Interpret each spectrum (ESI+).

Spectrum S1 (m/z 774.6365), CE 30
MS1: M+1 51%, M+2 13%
86.0963 (3), 104.1068 (1), 124.9995 (2), 184.0731 (100, C5H15NO4P+), 185.0762 (1), 774.6476 (1)
Annotation: ether phosphatidylcholine; PC O-36:1; C44H88NO7P; [M+H]+. Sum composition; the individual chains are not resolved. tR 987 s.

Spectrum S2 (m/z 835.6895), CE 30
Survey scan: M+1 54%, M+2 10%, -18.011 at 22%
104.1066 (2), 118.1230 (1), 124.9996 (2), 184.0730 (100, C5H15NO4P+)
Annotation: Composition C46H96N2O8P+; not identified further. tR 987 s.

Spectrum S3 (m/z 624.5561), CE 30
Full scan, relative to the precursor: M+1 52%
88.1119 (41), 95.0861 (33, C7H11+), 97.0640 (38, C6H9O+), 197.1738 (37), 327.2897 (100, C20H39O3+), 337.2738 (81, C21H37O3+), 506.3345 (40), 589.5178 (64, C38H69O4+ loss of H2O + NH3)
Annotation: Composition C38H74NO5+; not identified further. tR 988 s.

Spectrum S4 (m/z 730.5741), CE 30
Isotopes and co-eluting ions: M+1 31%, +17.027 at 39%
81.0699 (7, C6H9+), 83.0854 (5, C6H11+), 85.1015 (3), 93.0697 (2), 95.0855 (6, C7H11+), 97.0645 (2), 97.1011 (5, C7H13+), 107.0853 (2), 109.1014 (3), 111.1171 (2), 121.1012 (7, C9H13+), 123.1173 (3), 135.1170 (5, C10H15+), 210.2471 (2), 247.2419 (2), 265.2527 (3), 294.3152 (9, C20H40N+), 307.3009 (4), 339.2484 (1), 339.2892 (100, C21H39O3+), 340.2932 (6), 351.8016 (2), 392.2912 (20, C20H43NO4P+), 527.7838 (2), 589.5511 (3)
Annotation: Composition C41H81NO7P+; not identified further. tR 988 s.

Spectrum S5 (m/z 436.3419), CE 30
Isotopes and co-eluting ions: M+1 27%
57.0698 (10, C4H9+), 59.0490 (1), 59.0603 (7), 60.0805 (1), 71.0854 (17, C5H11+), 74.0963 (6), 88.1119 (4), 89.0594 (1), 95.0848 (1), 97.0645 (3), 99.0439 (3), 101.0595 (1), 109.1005 (1), 111.0801 (1), 113.0591 (2), 113.1319 (2), 115.0751 (1), 123.0805 (2), 149.0231 (100, C8H5O3+), 150.0265 (1), 167.0337 (25, C8H7O4+), 209.0796 (1), 279.1601 (1)
Annotation: Likely formula C26H42O4 ([M+NH4]+, ion C26H46NO4+). tR 988 s.

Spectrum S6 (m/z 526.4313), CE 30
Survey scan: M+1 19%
88.1123 (26), 89.0594 (100), 133.0858 (98), 151.8490 (12), 177.1114 (16), 191.8783 (13), 301.0190 (11), 324.0523 (12), 327.2018 (28, C14H31O8+ loss of C13H29N), 331.9052 (12), 416.1725 (12)
Annotation: Composition C27H60NO8+; not identified further. tR 989 s.

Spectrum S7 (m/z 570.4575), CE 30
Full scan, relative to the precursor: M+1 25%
88.1123 (17), 89.0594 (100, C4H9O2+), 113.8969 (13), 121.9288 (13), 133.0857 (88, C6H13O3+), 137.0947 (14), 177.1123 (22, C8H17O4+), 246.8363 (12), 340.3111 (15), 371.2289 (22)
Annotation: Likely formula C29H60O9 ([M+NH4]+, ion C29H64NO9+). Likely class: Organooxygen compounds. tR 989 s.
Ranked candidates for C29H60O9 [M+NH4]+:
- CCCCCCCCCCCC(C)OCCOCCOCCOCCOCCOCCOCCOCCO (0.26)
- CCCCCCCCCCCCCOCCOCCOCCOCCOCCOCCOCCOCCO (0.14)
- CCCCCCCCCCC(CC)OCCOCCOCCOCCOCCOCCOCCOCCO (in silico) (0.04)
- CCCCCCC(CCCCCC)OCCOCCOCCOCCOCCOCCOCCOCCO (in silico) (0.03)
- other (0.53)

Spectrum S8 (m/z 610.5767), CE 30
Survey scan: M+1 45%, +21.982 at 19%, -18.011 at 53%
157.9108 (2), 160.8006 (2), 192.1677 (2), 214.0674 (2), 238.2528 (27, C16H32N+), 250.2526 (100, C17H32N+), 268.2625 (15, C17H34NO+), 342.3333 (3), 435.3706 (3), 475.5681 (3), 562.5474 (4), 574.5554 (11, C38H72NO2+ loss of 2 H2O), 592.5643 (4, C38H74NO3+ loss of H2O), 595.0515 (3)
Annotation: [M+H]+ of Cer 38:1;O3, C38H75NO4. tR 990 s.

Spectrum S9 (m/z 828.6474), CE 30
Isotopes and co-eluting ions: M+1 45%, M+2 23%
184.0731 (100, C5H15NO4P+), 258.1876 (1), 292.3182 (1), 480.6763 (1), 768.5268 (3)
Annotation: Composition C47H91NO8P+; not identified further. tR 990 s.

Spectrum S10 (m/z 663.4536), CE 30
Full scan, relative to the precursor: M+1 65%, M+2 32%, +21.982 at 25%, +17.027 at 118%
91.0361 (3), 383.1404 (7, C22H24O4P+), 395.9175 (2), 432.2950 (3), 439.2032 (26, C26H32O4P+), 441.3516 (2), 495.1953 (1), 495.2656 (100, C30H40O4P+ loss of C12H24), 496.2687 (7), 513.0659 (2), 551.3293 (60), 552.3367 (5), 607.3913 (27, C38H56O4P+ loss of C4H8), 608.3973 (2), 663.4473 (3, precursor)
Annotation: C42H63O4P, seen as [M+H]+. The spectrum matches Tris(2,4-di-tert-butylphenyl)phosphate, CC(C)(C)c1ccc(OP(=O)(Oc2ccc(C(C)(C)C)cc2C(C)(C)C)Oc2ccc(C(C)(C)C)cc2C(C)(C)C)c(C(C)(C)C)c1 (MSI level 2). tR 991 s.

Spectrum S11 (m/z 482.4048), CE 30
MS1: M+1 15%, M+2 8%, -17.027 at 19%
57.9720 (15), 88.1121 (14), 89.0594 (100), 133.0859 (81), 177.1126 (30), 283.1747 (35, C12H27O7+ loss of C13H29N), 399.0398 (15)
Annotation: Likely formula C25H52O7 ([M+NH4]+, ion C25H56NO7+). tR 991 s.
Ranked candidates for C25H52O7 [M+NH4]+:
- CCCCCCCCCCCCCOCCOCCOCCOCCOCCOCCO (0.28)
- CCCCCCCCCCCC(C)OCCOCCOCCOCCOCCOCCO (in silico) (0.06)
- other (0.66)

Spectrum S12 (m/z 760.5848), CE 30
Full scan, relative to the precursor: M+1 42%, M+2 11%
81.0697 (6, C6H9+), 83.0854 (5, C6H11+), 85.1010 (3), 95.0853 (10, C7H11+), 97.1009 (6, C7H13+), 109.1009 (7, C8H13+), 111.1165 (3), 121.1009 (3), 123.1165 (4), 125.1322 (1), 133.0856 (1), 135.1165 (2), 137.1321 (2), 149.1322 (1), 151.1479 (1), 184.0730 (3), 247.2420 (1), 265.2522 (5, C18H33O+), 281.2838 (2), 308.2946 (3), 339.2884 (2), 355.3202 (2), 619.5651 (100, C40H75O4+ loss of C2H8NO4P), 620.5688 (11)
Annotation: Level 3: PE 37:1 | C42H82NO8P | [M+H]+. tR 991 s.

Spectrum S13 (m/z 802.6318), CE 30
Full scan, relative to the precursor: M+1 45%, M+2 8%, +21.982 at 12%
86.0965 (3), 184.0732 (100, C5H15NO4P+), 185.0764 (1), 591.7100 (1), 802.6277 (1, precursor)
Annotation: Likely formula C45H88NO8P ([M+H]+, ion C45H89NO8P+). tR 992 s.

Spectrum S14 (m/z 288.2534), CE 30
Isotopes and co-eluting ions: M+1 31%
56.9578 (8), 88.0756 (43, C4H10NO+), 106.0859 (100, C4H12NO2+ loss of C12H22O), 227.2020 (15), 288.2544 (17, precursor)
Annotation: Lauryl diethanolamide, CCCCCCCCCCCC(=O)N(CCO)CCO or a close isomer (C16H33NO3, [M+H]+). tR 992 s.
Ranked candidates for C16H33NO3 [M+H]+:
- Lauryl diethanolamide, CCCCCCCCCCCC(=O)N(CCO)CCO (0.16)
- other (0.84)

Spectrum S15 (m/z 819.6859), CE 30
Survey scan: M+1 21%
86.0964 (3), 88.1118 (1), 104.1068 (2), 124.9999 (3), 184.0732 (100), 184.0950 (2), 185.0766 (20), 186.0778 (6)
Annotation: Not annotated. tR 992 s.

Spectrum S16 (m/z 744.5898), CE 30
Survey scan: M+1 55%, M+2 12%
81.0697 (14, C6H9+), 83.0854 (21, C6H11+), 85.1010 (37, C6H13+), 93.0693 (5, C7H9+), 95.0853 (19, C7H11+), 97.0647 (10, C6H9O+), 97.1009 (25, C7H13+), 99.1164 (4, C7H15+), 107.0853 (6, C8H11+), 109.1009 (13, C8H13+), 111.1165 (13, C8H15+), 121.1009 (13, C9H13+), 123.1164 (7, C9H15+), 125.1321 (4), 135.1166 (11, C10H15+), 149.1319 (5, C11H17+), 184.0721 (3), 265.2521 (5, C18H33O+), 289.2898 (3), 306.2791 (6, C20H36NO+), 307.2995 (27, C21H39O+), 308.2906 (4), 308.3361 (4), 339.2883 (7, C21H39O3+), 406.3077 (17, C21H45NO4P+), 589.5558 (13, C39H73O3+ loss of C3H10NO4P), 603.5706 (100, C40H75O3+ loss of C2H8NO4P), 604.5742 (10)
Annotation: Tentative composition C42H83NO7P+. tR 993 s.

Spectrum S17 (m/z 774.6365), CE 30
86.0962 (2), 167.9799 (2), 184.0731 (100, C5H15NO4P+), 185.0757 (1), 731.4922 (1)
Annotation: Level 3: PC O-36:1 | C44H88NO7P | [M+H]+. tR 993 s.

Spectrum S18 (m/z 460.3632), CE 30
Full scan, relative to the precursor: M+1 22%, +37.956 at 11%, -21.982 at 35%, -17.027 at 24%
88.1117 (37), 119.0856 (49, C9H11+), 154.8073 (20), 159.0647 (100, C7H11O4+), 383.3138 (40)
Annotation: Composition C25H50NO6+; not identified further. tR 993 s.

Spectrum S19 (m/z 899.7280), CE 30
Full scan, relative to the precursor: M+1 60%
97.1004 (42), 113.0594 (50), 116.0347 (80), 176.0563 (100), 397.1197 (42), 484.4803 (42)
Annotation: No confident match or formula. tR 993 s.

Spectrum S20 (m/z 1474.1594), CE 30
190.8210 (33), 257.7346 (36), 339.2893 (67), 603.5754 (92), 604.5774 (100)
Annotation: No confident match or formula. tR 993 s.

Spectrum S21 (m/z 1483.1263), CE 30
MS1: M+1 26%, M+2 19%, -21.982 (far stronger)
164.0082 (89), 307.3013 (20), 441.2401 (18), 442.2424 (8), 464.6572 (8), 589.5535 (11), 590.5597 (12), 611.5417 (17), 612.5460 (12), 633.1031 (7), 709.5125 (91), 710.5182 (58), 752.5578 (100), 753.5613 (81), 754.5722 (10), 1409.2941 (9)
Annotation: Unassigned. tR 994 s.

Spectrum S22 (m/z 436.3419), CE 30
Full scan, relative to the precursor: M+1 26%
55.0542 (1), 57.0334 (1), 57.0698 (7, C4H9+), 59.0490 (2), 59.0602 (5), 71.0854 (16, C5H11+), 74.0963 (3), 88.1123 (2), 95.0851 (2), 97.0646 (5, C6H9O+), 99.0439 (5, C5H7O2+), 101.0597 (1), 109.1009 (1), 111.0808 (2), 113.0595 (3), 113.1325 (3), 115.0758 (2), 123.0807 (2), 141.0915 (1), 149.0231 (100, C8H5O3+), 150.0260 (1), 157.0870 (1), 167.0337 (24, C8H7O4+), 279.1583 (1)
Annotation: Likely formula C26H42O4 ([M+NH4]+, ion C26H46NO4+). tR 994 s.

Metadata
Organism: Caenorhabditis elegans
Instrument: Thermo Orbitrap ID-X Tribrid
Run details: method: positive mode lipidomics, C18; time: day 1 adult; genotype: osm-8(dr170) mutant; material: whole worms (day 1 adults); medium: NGM plates with OP50, 51 mM NaCl; chromatography: Reversed phase; Thermo Accucore Vanquish C18+ UHPLC (100 x 2.1mm, 1.5um)
Title: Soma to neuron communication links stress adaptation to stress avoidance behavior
